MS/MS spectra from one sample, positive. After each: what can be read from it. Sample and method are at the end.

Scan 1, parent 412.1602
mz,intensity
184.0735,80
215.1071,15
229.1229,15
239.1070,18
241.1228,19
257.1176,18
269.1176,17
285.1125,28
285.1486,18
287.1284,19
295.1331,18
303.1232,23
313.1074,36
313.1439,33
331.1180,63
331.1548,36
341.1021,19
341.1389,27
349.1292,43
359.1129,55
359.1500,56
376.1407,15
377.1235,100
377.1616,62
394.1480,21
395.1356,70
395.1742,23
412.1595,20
No annotation. Elutes at 3.8 min.

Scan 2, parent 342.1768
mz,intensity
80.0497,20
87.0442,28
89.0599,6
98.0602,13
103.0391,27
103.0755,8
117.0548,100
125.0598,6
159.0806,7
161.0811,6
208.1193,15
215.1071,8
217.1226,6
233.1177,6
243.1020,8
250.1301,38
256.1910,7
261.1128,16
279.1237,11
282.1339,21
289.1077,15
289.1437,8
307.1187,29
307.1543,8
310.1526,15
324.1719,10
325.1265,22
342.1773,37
Composition C13H28NO9+; not identified further. Likely class: Carboxylic acids and derivatives. Elutes at 3.8 min.
Peak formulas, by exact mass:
- 342.1773 C13H28NO9+ precursor
- 161.0811 C7H13O4+ (loss of C6H15NO5)
- 159.0806 C11H11O+ (loss of C2H17NO8)
- 125.0598 C7H9O2+
- 117.0548 C5H9O3+
- 103.0755 C5H11O2+
- 103.0391 C4H7O3+
- 89.0599 C4H9O2+
- 87.0442 C4H7O2+

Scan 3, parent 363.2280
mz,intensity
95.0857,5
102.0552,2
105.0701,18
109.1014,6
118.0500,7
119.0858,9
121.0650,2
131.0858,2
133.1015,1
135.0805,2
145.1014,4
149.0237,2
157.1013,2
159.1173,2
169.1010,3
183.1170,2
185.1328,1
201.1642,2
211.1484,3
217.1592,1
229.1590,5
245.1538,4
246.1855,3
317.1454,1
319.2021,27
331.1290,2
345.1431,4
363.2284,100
Composition C20H31N2O4+; not identified further. Elutes at 3.9 min.
Peak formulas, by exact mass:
- 363.2284 C20H31N2O4+ precursor
- 319.2021 C18H27N2O3+ (loss of C2H4O)
- 246.1855 C16H24NO+ (loss of C4H7NO3)
- 245.1538 C16H21O2+ (loss of C4H10N2O2)
- 229.1590 C16H21O+ (loss of C4H10N2O3)
- 217.1592 C15H21O+ (loss of C5H10N2O3)
- 211.1484 C16H19+ (loss of C4H12N2O4)
- 201.1642 C15H21+ (loss of C5H10N2O4)
- 185.1328 C14H17+ (loss of C6H14N2O4)
- 183.1170 C14H15+ (loss of C6H16N2O4)
- 169.1010 C13H13+ (loss of C7H18N2O4)
- 159.1173 C12H15+
- 157.1013 C12H13+
- 149.0237 C8H5O3+
- 145.1014 C11H13+
- 135.0805 C9H11O+
- 133.1015 C10H13+
- 131.0858 C10H11+
- 121.0650 C8H9O+
- 119.0858 C9H11+
- 118.0500 C4H8NO3+
- 109.1014 C8H13+
- 105.0701 C8H9+
- 102.0552 C4H8NO2+
- 95.0857 C7H11+

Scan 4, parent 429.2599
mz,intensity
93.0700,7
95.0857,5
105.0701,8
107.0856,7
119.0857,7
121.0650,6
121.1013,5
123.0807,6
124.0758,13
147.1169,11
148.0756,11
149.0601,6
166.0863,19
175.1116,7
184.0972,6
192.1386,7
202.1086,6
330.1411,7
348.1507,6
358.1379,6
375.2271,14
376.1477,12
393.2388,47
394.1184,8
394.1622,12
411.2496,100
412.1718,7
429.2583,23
Ion C21H37N2O7+, likely [M+H]+ of C21H36N2O7; structure open. Elutes at 4.0 min.
Peak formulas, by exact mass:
- 429.2583 C21H37N2O7+ precursor
- 411.2496 C21H35N2O6+ (loss of H2O)
- 393.2388 C21H33N2O5+ (loss of 2 H2O)
- 375.2271 C21H31N2O4+ (loss of 3 H2O)
- 202.1086 C9H16NO4+
- 192.1386 C12H18NO+
- 184.0972 C9H14NO3+
- 175.1116 C12H15O+
- 166.0863 C9H12NO2+
- 149.0601 C9H9O2+
- 148.0756 C9H10NO+
- 147.1169 C11H15+
- 124.0758 C7H10NO+
- 123.0807 C8H11O+
- 121.1013 C9H13+
- 121.0650 C8H9O+
- 119.0857 C9H11+
- 107.0856 C8H11+
- 105.0701 C8H9+
- 95.0857 C7H11+
- 93.0700 C7H9+

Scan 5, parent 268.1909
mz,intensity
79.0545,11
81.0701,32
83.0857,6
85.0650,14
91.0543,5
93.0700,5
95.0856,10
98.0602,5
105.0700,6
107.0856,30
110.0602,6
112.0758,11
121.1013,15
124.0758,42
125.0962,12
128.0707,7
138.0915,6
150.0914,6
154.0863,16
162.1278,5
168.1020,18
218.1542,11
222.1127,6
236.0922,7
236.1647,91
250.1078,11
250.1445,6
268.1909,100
Composition C15H26NO3+; not identified further. Elutes at 4.4 min.
Candidates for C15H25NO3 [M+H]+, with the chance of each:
- COCC1(CO)C(=O)C2CCN1C(C1CCCC1)C2 0.10
- COCC1(CO)C(=O)C2(C3CCCC3)CCN1CC2 0.03
- none of these 0.87
Peak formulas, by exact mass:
- 268.1909 C15H26NO3+ precursor
- 236.1647 C14H22NO2+ (loss of CH4O)
- 218.1542 C14H20NO+ (loss of CH6O2)
- 168.1020 C9H14NO2+ (loss of C6H12O)
- 162.1278 C11H16N+ (loss of C4H10O3)
- 154.0863 C8H12NO2+ (loss of C7H14O)
- 150.0914 C9H12NO+ (loss of C6H14O2)
- 138.0915 C8H12NO+ (loss of C7H14O2)
- 128.0707 C6H10NO2+ (loss of C9H16O)
- 125.0962 C8H13O+ (loss of C7H13NO2)
- 124.0758 C7H10NO+ (loss of C8H16O2)
- 121.1013 C9H13+ (loss of C6H13NO3)
- 112.0758 C6H10NO+ (loss of C9H16O2)
- 110.0602 C6H8NO+ (loss of C9H18O2)
- 107.0856 C8H11+ (loss of C7H15NO3)
- 105.0700 C8H9+ (loss of C7H17NO3)
- 98.0602 C5H8NO+ (loss of C10H18O2)
- 95.0856 C7H11+ (loss of C8H15NO3)
- 93.0700 C7H9+ (loss of C8H17NO3)
- 91.0543 C7H7+ (loss of C8H19NO3)
- 85.0650 C5H9O+ (loss of C10H17NO2)
- 83.0857 C6H11+ (loss of C9H15NO3)
- 81.0701 C6H9+ (loss of C9H17NO3)
- 79.0545 C6H7+ (loss of C9H19NO3)

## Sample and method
Source given for the study: Ocean Environmental Samples
Mass spectrometer: Q Exactive
This injection: method: Q Exactive
Project: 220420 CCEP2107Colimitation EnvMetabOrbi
Tags: Ocean
